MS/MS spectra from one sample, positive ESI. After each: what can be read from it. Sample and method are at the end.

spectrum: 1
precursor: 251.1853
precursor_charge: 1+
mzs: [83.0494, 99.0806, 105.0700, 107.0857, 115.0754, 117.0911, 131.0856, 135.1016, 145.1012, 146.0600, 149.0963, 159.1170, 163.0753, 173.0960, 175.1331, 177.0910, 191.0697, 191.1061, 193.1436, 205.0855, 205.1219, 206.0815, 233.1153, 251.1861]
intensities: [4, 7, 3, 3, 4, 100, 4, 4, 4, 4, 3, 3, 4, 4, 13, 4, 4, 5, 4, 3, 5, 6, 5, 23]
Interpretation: C12H27O5+; most likely C12H26O5 as [M+H]+. No structure assigned. (p = 0.99). RT = 4.7 min.
Peak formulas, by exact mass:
99.0806 C6H11O+
115.0754 C6H11O2+
117.0911 C6H13O2+
131.0856 C10H11+
135.1016 C6H15O3+
175.1331 C9H19O3+
251.1861 C12H27O5+ precursor

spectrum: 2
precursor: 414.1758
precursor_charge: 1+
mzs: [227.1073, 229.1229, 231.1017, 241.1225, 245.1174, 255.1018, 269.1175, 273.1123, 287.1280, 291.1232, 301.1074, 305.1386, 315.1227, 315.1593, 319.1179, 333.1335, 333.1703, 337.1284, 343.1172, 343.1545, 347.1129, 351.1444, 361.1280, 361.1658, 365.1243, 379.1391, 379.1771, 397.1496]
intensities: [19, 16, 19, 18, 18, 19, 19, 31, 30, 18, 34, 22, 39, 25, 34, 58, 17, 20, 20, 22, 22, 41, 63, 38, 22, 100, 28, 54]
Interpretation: C19H28NO9+; most likely C19H24O9 as [M+NH4]+. No structure assigned. (p = 0.99). RT = 4.8 min.
Peak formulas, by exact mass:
227.1073 C15H15O2+
229.1229 C15H17O2+
231.1017 C14H15O3+
241.1225 C16H17O2+
245.1174 C15H17O3+
255.1018 C16H15O3+
269.1175 C17H17O3+
273.1123 C16H17O4+
287.1280 C17H19O4+
291.1232 C16H19O5+
301.1074 C17H17O5+
305.1386 C17H21O5+
315.1227 C18H19O5+
319.1179 C17H19O6+
333.1335 C18H21O6+
337.1284 C17H21O7+
343.1172 C19H19O6+
347.1129 C18H19O7+
351.1444 C18H23O7+
361.1280 C19H21O7+
365.1243 C18H21O8+
379.1391 C19H23O8+
397.1496 C19H25O9+

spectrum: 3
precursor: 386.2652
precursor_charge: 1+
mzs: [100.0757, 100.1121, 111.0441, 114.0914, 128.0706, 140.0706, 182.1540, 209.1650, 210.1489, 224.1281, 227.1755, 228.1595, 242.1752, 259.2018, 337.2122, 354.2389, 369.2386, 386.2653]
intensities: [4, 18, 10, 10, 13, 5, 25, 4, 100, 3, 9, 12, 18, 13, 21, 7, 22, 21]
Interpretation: C19H36N3O5+; most likely C19H35N3O5 as [M+H]+. No structure assigned. (p = 0.92). RT = 4.8 min.
Peak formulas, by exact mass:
100.0757 C5H10NO+
100.1121 C6H14N+
111.0441 C6H7O2+
114.0914 C6H12NO+
128.0706 C6H10NO2+
140.0706 C7H10NO2+
182.1540 C11H20NO+
209.1650 C12H21N2O+
210.1489 C12H20NO2+
227.1755 C12H23N2O2+
228.1595 C12H22NO3+
242.1752 C13H24NO3+
259.2018 C13H27N2O3+
337.2122 C18H29N2O4+
354.2389 C18H32N3O4+
369.2386 C19H33N2O5+
386.2653 C19H36N3O5+ precursor

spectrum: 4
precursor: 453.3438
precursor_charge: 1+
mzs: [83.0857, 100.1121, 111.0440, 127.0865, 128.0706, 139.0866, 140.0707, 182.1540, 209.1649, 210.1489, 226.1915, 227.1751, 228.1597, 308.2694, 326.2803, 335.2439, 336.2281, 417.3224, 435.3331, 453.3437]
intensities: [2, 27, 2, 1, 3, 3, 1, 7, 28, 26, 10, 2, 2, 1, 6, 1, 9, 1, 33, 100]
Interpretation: Composition C24H45N4O4+; not identified further. Class: Lactams. (p = 1.00). RT = 4.8 min.
Peak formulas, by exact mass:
83.0857 C6H11+
100.1121 C6H14N+
111.0440 C6H7O2+
127.0865 C6H11N2O+
128.0706 C6H10NO2+
139.0866 C7H11N2O+
182.1540 C11H20NO+
209.1649 C12H21N2O+
210.1489 C12H20NO2+
226.1915 C12H24N3O+
227.1751 C12H23N2O2+
228.1597 C12H22NO3+
326.2803 C18H36N3O2+
335.2439 C18H31N4O2+
336.2281 C18H30N3O3+
417.3224 C24H41N4O2+
435.3331 C24H43N4O3+
453.3437 C24H45N4O4+ precursor

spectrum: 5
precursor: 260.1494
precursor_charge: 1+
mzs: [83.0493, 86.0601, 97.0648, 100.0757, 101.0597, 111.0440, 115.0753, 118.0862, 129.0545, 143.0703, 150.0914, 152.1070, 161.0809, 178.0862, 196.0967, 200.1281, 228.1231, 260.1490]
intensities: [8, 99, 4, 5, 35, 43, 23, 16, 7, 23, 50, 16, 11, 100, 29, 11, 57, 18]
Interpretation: Composition C12H22NO5+; not identified further. (p = 1.00). RT = 4.8 min.
Peak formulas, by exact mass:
83.0493 C5H7O+
86.0601 C4H8NO+
97.0648 C6H9O+
100.0757 C5H10NO+
101.0597 C5H9O2+
111.0440 C6H7O2+
115.0753 C6H11O2+
118.0862 C5H12NO2+
129.0545 C6H9O3+
143.0703 C7H11O3+
150.0914 C9H12NO+
152.1070 C9H14NO+
161.0809 C7H13O4+
178.0862 C10H12NO2+
196.0967 C10H14NO3+
200.1281 C10H18NO3+
228.1231 C11H18NO4+
260.1490 C12H22NO5+ precursor

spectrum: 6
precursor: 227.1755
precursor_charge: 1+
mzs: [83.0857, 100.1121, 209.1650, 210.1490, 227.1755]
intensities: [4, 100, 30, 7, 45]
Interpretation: Composition C12H23N2O2+; not identified further. (p = 1.00). RT = 4.8 min.
Peak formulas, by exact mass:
100.1121 C6H14N+
209.1650 C12H21N2O+
210.1490 C12H20NO2+
227.1755 C12H23N2O2+ precursor

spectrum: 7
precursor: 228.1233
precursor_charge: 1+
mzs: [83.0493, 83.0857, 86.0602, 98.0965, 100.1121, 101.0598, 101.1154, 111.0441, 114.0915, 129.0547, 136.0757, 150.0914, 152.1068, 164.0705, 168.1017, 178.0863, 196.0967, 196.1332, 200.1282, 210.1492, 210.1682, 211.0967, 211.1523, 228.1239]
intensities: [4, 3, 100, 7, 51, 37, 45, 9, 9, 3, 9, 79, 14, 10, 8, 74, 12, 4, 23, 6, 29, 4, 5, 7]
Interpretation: Composition C11H18NO4+; not identified further. (p = 1.00). RT = 4.8 min.
Peak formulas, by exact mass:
83.0493 C5H7O+
86.0602 C4H8NO+
98.0965 C6H12N+
100.1121 C6H14N+
101.0598 C5H9O2+
111.0441 C6H7O2+
114.0915 C6H12NO+
136.0757 C8H10NO+
150.0914 C9H12NO+
152.1068 C9H14NO+
164.0705 C9H10NO2+
168.1017 C9H14NO2+
178.0863 C10H12NO2+
196.0967 C10H14NO3+
200.1282 C10H18NO3+
228.1239 C11H18NO4+ precursor

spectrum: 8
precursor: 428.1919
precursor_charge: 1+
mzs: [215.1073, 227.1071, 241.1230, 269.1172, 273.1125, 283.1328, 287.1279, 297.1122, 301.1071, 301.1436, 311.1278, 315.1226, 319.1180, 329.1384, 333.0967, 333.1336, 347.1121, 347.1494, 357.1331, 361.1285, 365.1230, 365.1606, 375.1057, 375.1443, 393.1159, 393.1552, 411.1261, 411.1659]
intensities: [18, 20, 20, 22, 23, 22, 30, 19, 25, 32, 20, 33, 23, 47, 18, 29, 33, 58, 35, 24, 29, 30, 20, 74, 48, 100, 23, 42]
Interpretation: C20H30NO9+; most likely C20H26O9 as [M+NH4]+. No structure assigned. (p = 0.99). RT = 4.8 min.
Peak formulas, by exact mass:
215.1073 C14H15O2+
227.1071 C15H15O2+
269.1172 C17H17O3+
283.1328 C18H19O3+
287.1279 C17H19O4+
297.1122 C18H17O4+
301.1071 C17H17O5+
301.1436 C18H21O4+
311.1278 C19H19O4+
315.1226 C18H19O5+
319.1180 C17H19O6+
329.1384 C19H21O5+
333.0967 C17H17O7+
333.1336 C18H21O6+
347.1121 C18H19O7+
347.1494 C19H23O6+
357.1331 C20H21O6+
361.1285 C19H21O7+
365.1230 C18H21O8+
365.1606 C19H25O7+
375.1443 C20H23O7+
393.1552 C20H25O8+
411.1659 C20H27O9+

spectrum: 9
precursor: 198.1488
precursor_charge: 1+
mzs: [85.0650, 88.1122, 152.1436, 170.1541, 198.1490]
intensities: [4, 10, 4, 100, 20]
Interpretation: Composition C11H20NO2+; not identified further. (p = 1.00). RT = 4.8 min.
Peak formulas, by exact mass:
85.0650 C5H9O+
88.1122 C5H14N+
152.1436 C10H18N+
170.1541 C10H20NO+
198.1490 C11H20NO2+ precursor

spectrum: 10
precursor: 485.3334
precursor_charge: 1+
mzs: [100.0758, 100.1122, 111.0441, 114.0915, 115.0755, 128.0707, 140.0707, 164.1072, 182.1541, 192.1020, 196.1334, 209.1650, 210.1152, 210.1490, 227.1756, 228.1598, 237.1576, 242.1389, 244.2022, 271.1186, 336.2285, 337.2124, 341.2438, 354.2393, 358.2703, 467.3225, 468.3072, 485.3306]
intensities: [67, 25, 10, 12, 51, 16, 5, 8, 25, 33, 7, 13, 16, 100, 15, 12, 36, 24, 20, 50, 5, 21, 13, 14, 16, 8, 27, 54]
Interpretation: Unassigned. RT = 4.9 min

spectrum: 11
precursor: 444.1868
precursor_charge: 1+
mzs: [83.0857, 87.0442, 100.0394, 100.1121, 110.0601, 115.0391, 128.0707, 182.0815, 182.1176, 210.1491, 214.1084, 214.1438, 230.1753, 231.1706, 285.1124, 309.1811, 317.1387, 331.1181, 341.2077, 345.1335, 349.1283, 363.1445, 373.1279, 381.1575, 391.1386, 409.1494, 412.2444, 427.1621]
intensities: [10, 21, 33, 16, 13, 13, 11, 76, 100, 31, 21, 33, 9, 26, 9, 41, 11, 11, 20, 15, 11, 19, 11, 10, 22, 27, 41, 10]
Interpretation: Composition C20H30NO10+; not identified further. (p = 1.00). RT = 4.9 min.
Peak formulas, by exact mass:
83.0857 C6H11+
87.0442 C4H7O2+
115.0391 C5H7O3+
182.0815 C9H12NO3+
182.1176 C10H16NO2+
210.1491 C12H20NO2+
214.1084 C10H16NO4+
214.1438 C11H20NO3+
230.1753 C12H24NO3+
285.1124 C17H17O4+
317.1387 C18H21O5+
331.1181 C18H19O6+
345.1335 C19H21O6+
349.1283 C18H21O7+
363.1445 C19H23O7+
373.1279 C20H21O7+
391.1386 C20H23O8+
409.1494 C20H25O9+

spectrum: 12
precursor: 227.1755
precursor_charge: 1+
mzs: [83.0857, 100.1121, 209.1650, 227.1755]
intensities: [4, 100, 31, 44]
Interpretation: Composition C12H23N2O2+; not identified further. (p = 1.00). RT = 4.9 min.
Peak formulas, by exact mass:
83.0857 C6H11+
100.1121 C6H14N+
209.1650 C12H21N2O+
227.1755 C12H23N2O2+ precursor

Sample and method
Source given for the study: environmental samples
Acquired on: Q Exactive
Study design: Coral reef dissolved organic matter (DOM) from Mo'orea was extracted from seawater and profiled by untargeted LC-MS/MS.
Run details: material: seawater DOM (PPL extract); setting: coral reef, Mo'orea; method: Q Exactive LC-MS/MS, PPL extract
Data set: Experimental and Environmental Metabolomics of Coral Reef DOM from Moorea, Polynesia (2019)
